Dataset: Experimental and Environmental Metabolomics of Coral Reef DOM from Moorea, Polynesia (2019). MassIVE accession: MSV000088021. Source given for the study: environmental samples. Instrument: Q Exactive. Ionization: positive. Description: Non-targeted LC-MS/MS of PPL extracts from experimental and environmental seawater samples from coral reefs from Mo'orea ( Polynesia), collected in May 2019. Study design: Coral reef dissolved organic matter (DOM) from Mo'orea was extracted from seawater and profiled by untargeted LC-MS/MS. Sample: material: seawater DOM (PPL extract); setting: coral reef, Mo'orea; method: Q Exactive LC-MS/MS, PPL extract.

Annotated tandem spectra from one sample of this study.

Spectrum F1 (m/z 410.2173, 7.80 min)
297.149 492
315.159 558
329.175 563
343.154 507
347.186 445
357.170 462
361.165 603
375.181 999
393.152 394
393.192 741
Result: Ion C21H32NO7+, likely [M+NH4]+ of C21H28O7; structure open. (p = 0.95).
Fragment ions: 393.192 = C21H29O7+ (NH3 lost); 375.181 = C21H27O6+ (H2O + NH3 lost); 361.165 = C20H25O6+ (CH7NO lost); 357.170 = C21H25O5+ (2 H2O + NH3 lost); 347.186 = C20H27O5+ (CH5NO2 lost); 343.154 = C20H23O5+ (CH9NO2 lost); 329.175 = C20H25O4+ (CH7NO3 lost); 315.159 = C19H23O4+ (C2H9NO3 lost); 297.149 = C19H21O3+

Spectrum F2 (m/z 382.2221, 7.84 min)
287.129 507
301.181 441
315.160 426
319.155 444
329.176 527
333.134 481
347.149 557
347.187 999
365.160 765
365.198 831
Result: Ion C20H32NO6+, likely [M+NH4]+ of C20H28O6; structure open. (p = 0.98).
Fragment ions: 347.187 = C20H27O5+ (H2O + NH3 lost); 329.176 = C20H25O4+ (2 H2O + NH3 lost); 319.155 = C18H23O5+ (C2H9NO lost); 315.160 = C19H23O4+ (CH9NO2 lost); 301.181 = C19H25O3+ (CH7NO3 lost); 287.129 = C17H19O4+ (C3H13NO2 lost)

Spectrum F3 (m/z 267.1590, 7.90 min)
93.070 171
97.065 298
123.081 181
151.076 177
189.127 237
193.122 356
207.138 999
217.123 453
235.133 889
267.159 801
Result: Ion formula C15H23O4+; adduct and structure open. (p = 1.00).
Fragment ions: 267.159 = C15H23O4+ precursor; 235.133 = C14H19O3+ (CH4O lost); 217.123 = C14H17O2+ (CH6O2 lost); 207.138 = C13H19O2+ (C2H4O2 lost); 193.122 = C12H17O2+ (C3H6O2 lost); 189.127 = C13H17O+ (C2H6O3 lost); 151.076 = C9H11O2+; 123.081 = C8H11O+; 97.065 = C6H9O+; 93.070 = C7H9+

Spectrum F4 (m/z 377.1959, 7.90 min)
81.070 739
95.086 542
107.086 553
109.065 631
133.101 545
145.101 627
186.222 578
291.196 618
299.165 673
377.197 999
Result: Ion formula C21H29O6+; adduct and structure open. (p = 1.00).
Fragment ions: 377.197 = C21H29O6+ precursor; 299.165 = C19H23O3+ (C2H6O3 lost); 291.196 = C18H27O3+ (C3H2O3 lost); 145.101 = C11H13+; 133.101 = C10H13+; 109.065 = C7H9O+; 107.086 = C8H11+; 95.086 = C7H11+; 81.070 = C6H9+

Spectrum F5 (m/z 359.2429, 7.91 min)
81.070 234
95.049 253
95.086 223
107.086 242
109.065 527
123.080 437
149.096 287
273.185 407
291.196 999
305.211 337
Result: Ion C19H35O6+, likely [M+H]+ of C19H34O6; structure open. (p = 0.95).
Fragment ions: 305.211 = C19H29O3+ (3 H2O lost); 291.196 = C18H27O3+ (CH8O3 lost); 273.185 = C18H25O2+ (CH10O4 lost); 149.096 = C10H13O+; 123.080 = C8H11O+; 109.065 = C7H9O+; 107.086 = C8H11+; 95.086 = C7H11+; 95.049 = C6H7O+; 81.070 = C6H9+

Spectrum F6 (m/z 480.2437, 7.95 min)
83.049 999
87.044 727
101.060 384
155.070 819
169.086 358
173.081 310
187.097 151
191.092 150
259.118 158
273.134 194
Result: Ion C21H38NO11+, likely [M+NH4]+ of C21H34O11; structure open. Class: Carboxylic acids and derivatives. (p = 1.00).
Fragment ions: 273.134 = C13H21O6+; 259.118 = C12H19O6+; 191.092 = C8H15O5+; 187.097 = C9H15O4+; 173.081 = C8H13O4+; 169.086 = C9H13O3+; 155.070 = C8H11O3+; 101.060 = C5H9O2+; 87.044 = C4H7O2+; 83.049 = C5H7O+

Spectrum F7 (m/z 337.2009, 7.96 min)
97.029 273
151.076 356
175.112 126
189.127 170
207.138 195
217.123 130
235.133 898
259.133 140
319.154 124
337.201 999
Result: Ion formula C19H29O5+; adduct and structure open. (p = 1.00).
Fragment ions: 337.201 = C19H29O5+ precursor; 259.133 = C16H19O3+ (C3H10O2 lost); 235.133 = C14H19O3+; 217.123 = C14H17O2+; 207.138 = C13H19O2+; 189.127 = C13H17O+; 175.112 = C12H15O+; 151.076 = C9H11O2+; 97.029 = C5H5O2+

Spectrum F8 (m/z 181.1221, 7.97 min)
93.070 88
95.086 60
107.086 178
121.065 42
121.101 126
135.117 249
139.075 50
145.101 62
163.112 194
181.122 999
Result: Neutral formula C11H16O2 ([M+H]+); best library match Dihydroactinidiolide, SMILES CC1(C)CCCC2(C)OC(=O)C=C12. Compound class: Benzofurans.
Fragment ions: 181.122 = C11H17O2+ precursor; 163.112 = C11H15O+ (H2O lost); 145.101 = C11H13+ (2 H2O lost); 139.075 = C8H11O2+ (C3H6 lost); 135.117 = C10H15+ (CH2O2 lost); 121.101 = C9H13+ (C2H4O2 lost); 121.065 = C8H9O+ (C3H8O lost); 107.086 = C8H11+ (C3H6O2 lost); 95.086 = C7H11+ (C4H6O2 lost); 93.070 = C7H9+ (C4H8O2 lost)

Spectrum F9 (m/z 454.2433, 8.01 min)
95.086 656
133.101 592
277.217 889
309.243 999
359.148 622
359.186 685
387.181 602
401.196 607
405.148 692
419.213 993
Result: Ion C23H36NO8+, likely [M+NH4]+ of C23H32O8; structure open. (p = 0.94).
Fragment ions: 401.196 = C23H29O6+ (2 H2O + NH3 lost); 387.181 = C22H27O6+ (CH9NO2 lost); 359.186 = C21H27O5+ (C2H9NO3 lost); 359.148 = C20H23O6+ (C3H13NO2 lost); 309.243 = C19H33O3+; 277.217 = C18H29O2+; 133.101 = C10H13+; 95.086 = C7H11+

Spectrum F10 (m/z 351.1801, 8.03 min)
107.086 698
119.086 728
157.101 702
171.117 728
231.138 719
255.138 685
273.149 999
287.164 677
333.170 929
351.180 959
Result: Ion formula C19H27O6+; adduct and structure open. (p = 1.00).
Fragment ions: 351.180 = C19H27O6+ precursor; 333.170 = C19H25O5+ (H2O lost); 287.164 = C18H23O3+ (CH2O2 + H2O lost); 273.149 = C17H21O3+ (C2H6O3 lost); 255.138 = C17H19O2+ (C2H8O4 lost); 231.138 = C15H19O2+; 171.117 = C13H15+; 157.101 = C12H13+; 119.086 = C9H11+; 107.086 = C8H11+

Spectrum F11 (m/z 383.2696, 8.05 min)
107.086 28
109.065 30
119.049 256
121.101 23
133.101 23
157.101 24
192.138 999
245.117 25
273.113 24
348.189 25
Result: Ion formula C24H35N2O2+; adduct and structure open. (p = 0.99).
Fragment ions: 192.138 = C12H18NO+; 119.049 = C8H7O+

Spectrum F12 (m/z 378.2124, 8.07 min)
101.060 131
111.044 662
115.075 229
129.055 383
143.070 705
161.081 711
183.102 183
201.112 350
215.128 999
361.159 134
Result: Ion C17H32NO8+, likely [M+NH4]+ of C17H28O8; structure open. Class: Carboxylic acids and derivatives. (p = 0.98).
Fragment ions: 215.128 = C11H19O4+; 201.112 = C10H17O4+; 183.102 = C10H15O3+; 161.081 = C7H13O4+; 143.070 = C7H11O3+; 129.055 = C6H9O3+; 115.075 = C6H11O2+; 111.044 = C6H7O2+; 101.060 = C5H9O2+
Structure candidates for C17H28O8 [M+NH4]+, most likely first: 7% COC(=O)CCCCC(=O)OCCCCOC(=O)CCCCC(=O)O (in silico); 4% O=C(O)CCCCCC(=O)OCCCCOC(=O)CCCCC(=O)O (in silico); 89% something else

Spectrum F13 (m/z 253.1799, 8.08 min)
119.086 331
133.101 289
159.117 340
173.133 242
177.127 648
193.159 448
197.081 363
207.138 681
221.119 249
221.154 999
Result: Ion formula C15H25O3+; adduct and structure open. (p = 1.00).
Fragment ions: 221.154 = C14H21O2+ (CH4O lost); 207.138 = C13H19O2+ (C2H6O lost); 193.159 = C13H21O+ (C2H4O2 lost); 177.127 = C12H17O+ (C3H8O2 lost); 173.133 = C13H17+ (C2H8O3 lost); 159.117 = C12H15+ (C3H10O3 lost); 133.101 = C10H13+; 119.086 = C9H11+

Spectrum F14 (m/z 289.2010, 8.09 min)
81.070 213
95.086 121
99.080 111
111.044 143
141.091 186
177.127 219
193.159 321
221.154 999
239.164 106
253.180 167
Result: Ion C15H29O5+, likely [M+H]+ of C15H28O5; structure open. (p = 0.99).
Fragment ions: 253.180 = C15H25O3+ (2 H2O lost); 239.164 = C14H23O3+ (CH6O2 lost); 221.154 = C14H21O2+ (CH8O3 lost); 193.159 = C13H21O+ (C2H8O4 lost); 177.127 = C12H17O+; 141.091 = C8H13O2+; 111.044 = C6H7O2+; 99.080 = C6H11O+; 95.086 = C7H11+; 81.070 = C6H9+

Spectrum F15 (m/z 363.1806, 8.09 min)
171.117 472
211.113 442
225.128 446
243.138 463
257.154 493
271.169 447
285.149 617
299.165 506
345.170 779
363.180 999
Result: Ion formula C20H27O6+; adduct and structure open. (p = 1.00).
Fragment ions: 363.180 = C20H27O6+ precursor; 345.170 = C20H25O5+ (H2O lost); 299.165 = C19H23O3+ (CH2O2 + H2O lost); 285.149 = C18H21O3+ (C2H6O3 lost); 271.169 = C18H23O2+ (C2H4O4 lost); 257.154 = C17H21O2+; 243.138 = C16H19O2+; 225.128 = C16H17O+; 211.113 = C15H15O+; 171.117 = C13H15+

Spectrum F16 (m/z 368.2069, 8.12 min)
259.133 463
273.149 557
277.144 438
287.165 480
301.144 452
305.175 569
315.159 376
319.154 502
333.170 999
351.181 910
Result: Ion C19H30NO6+, likely [M+NH4]+ of C19H26O6; structure open. (p = 0.99).
Fragment ions: 351.181 = C19H27O6+ (NH3 lost); 333.170 = C19H25O5+ (H2O + NH3 lost); 319.154 = C18H23O5+ (CH7NO lost); 315.159 = C19H23O4+ (2 H2O + NH3 lost); 305.175 = C18H25O4+ (CH5NO2 lost); 301.144 = C18H21O4+ (CH9NO2 lost); 287.165 = C18H23O3+ (CH7NO3 lost); 277.144 = C16H21O4+ (C3H9NO2 lost); 273.149 = C17H21O3+ (C2H9NO3 lost); 259.133 = C16H19O3+

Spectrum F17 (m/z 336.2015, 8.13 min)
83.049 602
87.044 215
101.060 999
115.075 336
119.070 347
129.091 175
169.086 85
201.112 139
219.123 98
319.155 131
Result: Ion C15H30NO7+, likely [M+NH4]+ of C15H26O7; structure open. (p = 0.94).
Fragment ions: 219.123 = C10H19O5+; 201.112 = C10H17O4+; 169.086 = C9H13O3+; 129.091 = C7H13O2+; 119.070 = C5H11O3+; 115.075 = C6H11O2+; 101.060 = C5H9O2+; 87.044 = C4H7O2+; 83.049 = C5H7O+

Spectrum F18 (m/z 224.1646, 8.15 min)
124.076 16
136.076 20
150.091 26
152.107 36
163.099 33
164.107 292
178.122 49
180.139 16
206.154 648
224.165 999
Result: Ion formula C13H22NO2+; adduct and structure open. (p = 1.00).
Fragment ions: 224.165 = C13H22NO2+ precursor; 206.154 = C13H20NO+ (H2O lost); 178.122 = C11H16NO+ (C2H6O lost); 164.107 = C10H14NO+ (C3H8O lost); 152.107 = C9H14NO+ (C4H8O lost)

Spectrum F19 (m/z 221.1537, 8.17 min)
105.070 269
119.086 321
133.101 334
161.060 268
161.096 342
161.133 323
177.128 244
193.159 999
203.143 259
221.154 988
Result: Ion formula C14H21O2+; adduct and structure open. (p = 1.00).
Fragment ions: 221.154 = C14H21O2+ precursor; 203.143 = C14H19O+ (H2O lost); 193.159 = C13H21O+ (CO lost); 177.128 = C12H17O+ (C2H4O lost); 161.133 = C12H17+ (C2H4O2 lost); 161.096 = C11H13O+ (C3H8O lost); 133.101 = C10H13+ (C4H8O2 lost); 119.086 = C9H11+; 105.070 = C8H9+

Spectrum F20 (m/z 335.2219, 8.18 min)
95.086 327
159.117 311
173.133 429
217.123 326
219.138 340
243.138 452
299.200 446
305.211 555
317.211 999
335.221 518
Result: Ion C20H31O4+, likely [M+H]+ of C20H30O4; structure open. (p = 0.83).
Fragment ions: 335.221 = C20H31O4+ precursor; 317.211 = C20H29O3+ (H2O lost); 305.211 = C19H29O3+ (CH2O lost); 299.200 = C20H27O2+ (2 H2O lost); 219.138 = C14H19O2+; 217.123 = C14H17O2+; 173.133 = C13H17+; 159.117 = C12H15+; 95.086 = C7H11+

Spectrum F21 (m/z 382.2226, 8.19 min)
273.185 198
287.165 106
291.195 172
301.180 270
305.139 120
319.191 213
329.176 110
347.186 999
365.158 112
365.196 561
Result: Ion C20H32NO6+, likely [M+NH4]+ of C20H28O6; structure open. (p = 0.97).
Fragment ions: 365.196 = C20H29O6+ (NH3 lost); 347.186 = C20H27O5+ (H2O + NH3 lost); 329.176 = C20H25O4+ (2 H2O + NH3 lost); 319.191 = C19H27O4+ (CH5NO2 lost); 305.139 = C17H21O5+ (C3H11NO lost); 301.180 = C19H25O3+ (CH7NO3 lost); 291.195 = C18H27O3+ (C2H5NO3 lost); 287.165 = C18H23O3+ (C2H9NO3 lost); 273.185 = C18H25O2+

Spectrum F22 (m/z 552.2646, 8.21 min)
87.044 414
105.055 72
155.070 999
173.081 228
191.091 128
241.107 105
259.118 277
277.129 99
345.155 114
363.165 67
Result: Ion formula C24H42NO13+; adduct and structure open. Class: Carboxylic acids and derivatives. (p = 1.00).
Fragment ions: 363.165 = C16H27O9+; 345.155 = C16H25O8+; 277.129 = C12H21O7+; 259.118 = C12H19O6+; 241.107 = C12H17O5+; 191.091 = C8H15O5+; 173.081 = C8H13O4+; 155.070 = C8H11O3+; 105.055 = C4H9O3+; 87.044 = C4H7O2+

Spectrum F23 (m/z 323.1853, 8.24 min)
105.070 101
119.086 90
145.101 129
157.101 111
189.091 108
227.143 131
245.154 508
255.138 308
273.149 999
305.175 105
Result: Ion C18H27O5+, likely [M+H]+ of C18H26O5; structure open. (p = 0.89).
Fragment ions: 305.175 = C18H25O4+ (H2O lost); 273.149 = C17H21O3+ (CH6O2 lost); 255.138 = C17H19O2+ (CH8O3 lost); 245.154 = C16H21O2+ (C2H6O3 lost); 227.143 = C16H19O+ (C2H8O4 lost); 189.091 = C12H13O2+; 157.101 = C12H13+; 145.101 = C11H13+; 119.086 = C9H11+; 105.070 = C8H9+

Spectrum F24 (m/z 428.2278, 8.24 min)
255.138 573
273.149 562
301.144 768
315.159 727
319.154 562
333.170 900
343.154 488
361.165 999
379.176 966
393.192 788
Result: Ion C21H34NO8+, likely [M+NH4]+ of C21H30O8; structure open. (p = 0.95).
Fragment ions: 393.192 = C21H29O7+ (H2O + NH3 lost); 379.176 = C20H27O7+ (CH7NO lost); 361.165 = C20H25O6+ (CH9NO2 lost); 343.154 = C20H23O5+ (CH11NO3 lost); 333.170 = C19H25O5+ (C2H9NO3 lost); 319.154 = C18H23O5+; 315.159 = C19H23O4+; 301.144 = C18H21O4+

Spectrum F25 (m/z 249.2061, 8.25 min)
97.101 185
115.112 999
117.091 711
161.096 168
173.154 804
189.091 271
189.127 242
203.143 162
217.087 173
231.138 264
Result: Ion C13H29O4+, likely [M+H]+ of C13H28O4; structure open. Class: Organooxygen compounds. (p = 0.99).
Fragment ions: 173.154 = C10H21O2+ (C3H8O2 lost); 117.091 = C6H13O2+; 115.112 = C7H15O+; 97.101 = C7H13+

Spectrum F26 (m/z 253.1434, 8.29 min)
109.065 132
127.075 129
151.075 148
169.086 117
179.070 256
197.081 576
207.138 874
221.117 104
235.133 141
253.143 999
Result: Ion C14H21O4+, likely [M+H]+ of C14H20O4; structure open. (p = 0.91).
Fragment ions: 253.143 = C14H21O4+ precursor; 235.133 = C14H19O3+ (H2O lost); 221.117 = C13H17O3+ (CH4O lost); 207.138 = C13H19O2+ (CH2O2 lost); 197.081 = C10H13O4+ (C4H8 lost); 179.070 = C10H11O3+ (C4H10O lost); 169.086 = C9H13O3+ (C5H8O lost); 151.075 = C9H11O2+; 127.075 = C7H11O2+; 109.065 = C7H9O+

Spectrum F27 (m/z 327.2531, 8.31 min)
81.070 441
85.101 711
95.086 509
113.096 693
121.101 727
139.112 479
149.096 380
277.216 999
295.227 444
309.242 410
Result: Ion C19H35O4+, likely [M+H]+ of C19H34O4; structure open. Class: Fatty Acyls. (p = 0.94).
Fragment ions: 309.242 = C19H33O3+ (H2O lost); 295.227 = C18H31O3+ (CH4O lost); 277.216 = C18H29O2+ (CH6O2 lost); 149.096 = C10H13O+; 139.112 = C9H15O+; 121.101 = C9H13+; 113.096 = C7H13O+; 95.086 = C7H11+; 85.101 = C6H13+; 81.070 = C6H9+

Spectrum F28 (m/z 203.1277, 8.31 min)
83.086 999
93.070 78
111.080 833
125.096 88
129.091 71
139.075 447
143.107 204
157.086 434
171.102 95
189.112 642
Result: Ion C10H19O4+, likely [M+H]+ of C10H18O4; structure open. Class: Fatty Acyls. (p = 0.99).
Fragment ions: 189.112 = C9H17O4+ (CH2 lost); 171.102 = C9H15O3+ (CH4O lost); 157.086 = C8H13O3+ (C2H6O lost); 143.107 = C8H15O2+ (C2H4O2 lost); 139.075 = C8H11O2+ (C2H8O2 lost); 129.091 = C7H13O2+ (C3H6O2 lost); 125.096 = C8H13O+ (C2H6O3 lost); 111.080 = C7H11O+ (C3H8O3 lost); 93.070 = C7H9+; 83.086 = C6H11+
Structure candidates for C10H18O4 [M+H]+, most likely first: 18% 8-ethoxy-8-oxooctanoic acid, CCOC(=O)CCCCCCC(=O)O; 13% Dimethyl suberate, COC(=O)CCCCCCC(=O)OC; 9% Sebacic acid, O=C(O)CCCCCCCCC(=O)O; 8% COC(=O)CCCCCCCC(=O)O; 52% something else

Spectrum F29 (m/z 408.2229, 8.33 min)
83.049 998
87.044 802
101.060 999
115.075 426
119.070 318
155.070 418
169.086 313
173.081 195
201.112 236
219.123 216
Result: Ion C18H34NO9+, likely [M+NH4]+ of C18H30O9; structure open. Class: Carboxylic acids and derivatives. (p = 1.00).
Fragment ions: 219.123 = C10H19O5+; 201.112 = C10H17O4+; 173.081 = C8H13O4+; 169.086 = C9H13O3+; 155.070 = C8H11O3+; 119.070 = C5H11O3+; 115.075 = C6H11O2+; 101.060 = C5H9O2+; 87.044 = C4H7O2+; 83.049 = C5H7O+

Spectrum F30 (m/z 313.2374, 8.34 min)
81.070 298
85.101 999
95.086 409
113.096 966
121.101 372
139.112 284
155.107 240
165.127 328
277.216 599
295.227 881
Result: Ion formula C18H33O4+; adduct and structure open. (p = 0.99).
Fragment ions: 295.227 = C18H31O3+ (H2O lost); 277.216 = C18H29O2+ (2 H2O lost); 165.127 = C11H17O+; 155.107 = C9H15O2+; 139.112 = C9H15O+; 121.101 = C9H13+; 113.096 = C7H13O+; 95.086 = C7H11+; 85.101 = C6H13+; 81.070 = C6H9+

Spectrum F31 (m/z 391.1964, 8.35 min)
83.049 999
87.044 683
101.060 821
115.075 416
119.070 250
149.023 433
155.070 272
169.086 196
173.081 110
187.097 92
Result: Ion C18H31O9+, likely [M+H]+ of C18H30O9; structure open. Class: Carboxylic acids and derivatives. (p = 0.97).
Fragment ions: 187.097 = C9H15O4+; 173.081 = C8H13O4+; 169.086 = C9H13O3+; 155.070 = C8H11O3+; 149.023 = C8H5O3+; 119.070 = C5H11O3+; 115.075 = C6H11O2+; 101.060 = C5H9O2+; 87.044 = C4H7O2+; 83.049 = C5H7O+

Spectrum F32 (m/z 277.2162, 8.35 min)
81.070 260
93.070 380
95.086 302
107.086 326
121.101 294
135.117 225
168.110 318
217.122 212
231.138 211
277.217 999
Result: Ion formula C18H29O2+; adduct and structure open. (p = 1.00).
Fragment ions: 277.217 = C18H29O2+ precursor; 135.117 = C10H15+; 121.101 = C9H13+; 107.086 = C8H11+; 95.086 = C7H11+; 93.070 = C7H9+; 81.070 = C6H9+

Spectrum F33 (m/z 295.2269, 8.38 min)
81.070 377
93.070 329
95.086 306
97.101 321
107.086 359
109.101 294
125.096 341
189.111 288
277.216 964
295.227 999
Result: Ion formula C18H31O3+; adduct and structure open. (p = 1.00) Possibly an in-source product of F30.
Fragment ions: 295.227 = C18H31O3+ precursor; 277.216 = C18H29O2+ (H2O lost); 125.096 = C8H13O+; 109.101 = C8H13+; 107.086 = C8H11+; 97.101 = C7H13+; 95.086 = C7H11+; 93.070 = C7H9+; 81.070 = C6H9+

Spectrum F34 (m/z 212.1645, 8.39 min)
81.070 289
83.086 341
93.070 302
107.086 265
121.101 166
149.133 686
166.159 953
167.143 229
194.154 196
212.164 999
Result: Ion formula C12H22NO2+; adduct and structure open. (p = 1.00).
Fragment ions: 212.164 = C12H22NO2+ precursor; 194.154 = C12H20NO+ (H2O lost); 167.143 = C11H19O+ (CH3NO lost); 166.159 = C11H20N+ (CH2O2 lost); 149.133 = C11H17+ (CH5NO2 lost); 121.101 = C9H13+ (C3H9NO2 lost); 107.086 = C8H11+; 93.070 = C7H9+; 83.086 = C6H11+; 81.070 = C6H9+

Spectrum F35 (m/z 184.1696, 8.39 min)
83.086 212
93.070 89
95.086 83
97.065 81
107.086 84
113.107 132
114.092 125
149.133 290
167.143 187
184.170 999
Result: Ion formula C11H22NO+; adduct and structure open. (p = 1.00).
Fragment ions: 184.170 = C11H22NO+ precursor; 167.143 = C11H19O+ (NH3 lost); 149.133 = C11H17+ (H2O + NH3 lost); 114.092 = C6H12NO+ (C5H10 lost); 107.086 = C8H11+ (C3H11NO lost); 97.065 = C6H9O+ (C5H13N lost); 95.086 = C7H11+ (C4H11NO lost); 93.070 = C7H9+ (C4H13NO lost); 83.086 = C6H11+
Structure candidates for C11H23NO2 [M+H-H2O]+, most likely first: 5% 3-hydroxyundecanamide, CCCCCCCCC(O)CC(N)=O; 95% something else

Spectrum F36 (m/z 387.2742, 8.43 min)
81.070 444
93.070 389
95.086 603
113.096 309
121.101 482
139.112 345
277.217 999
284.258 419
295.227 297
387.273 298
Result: Ion formula C21H39O6+; adduct and structure open. (p = 0.97).
Fragment ions: 387.273 = C21H39O6+ precursor; 295.227 = C18H31O3+ (C3H8O3 lost); 277.217 = C18H29O2+; 139.112 = C9H15O+; 121.101 = C9H13+; 113.096 = C7H13O+; 95.086 = C7H11+; 93.070 = C7H9+; 81.070 = C6H9+

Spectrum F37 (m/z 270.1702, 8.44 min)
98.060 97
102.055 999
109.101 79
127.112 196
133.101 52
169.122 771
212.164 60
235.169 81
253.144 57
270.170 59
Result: Ion C14H24NO4+, likely [M+H]+ of C14H23NO4; structure open. Class: Carboxylic acids and derivatives. (p = 0.89).
Fragment ions: 270.170 = C14H24NO4+ precursor; 253.144 = C14H21O4+ (NH3 lost); 212.164 = C12H22NO2+ (C2H2O2 lost); 169.122 = C10H17O2+; 133.101 = C10H13+; 127.112 = C8H15O+; 109.101 = C8H13+; 102.055 = C4H8NO2+; 98.060 = C5H8NO+

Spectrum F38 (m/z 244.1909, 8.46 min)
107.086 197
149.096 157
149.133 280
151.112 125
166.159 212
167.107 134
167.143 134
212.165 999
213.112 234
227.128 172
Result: Ion formula C13H26NO3+; adduct and structure open. (p = 1.00).
Fragment ions: 212.165 = C12H22NO2+ (CH4O lost); 167.143 = C11H19O+ (C2H7NO2 lost); 167.107 = C10H15O2+ (C3H11NO lost); 166.159 = C11H20N+ (C2H6O3 lost); 151.112 = C10H15O+ (C3H11NO2 lost); 149.133 = C11H17+ (C2H9NO3 lost); 149.096 = C10H13O+ (C3H13NO2 lost); 107.086 = C8H11+
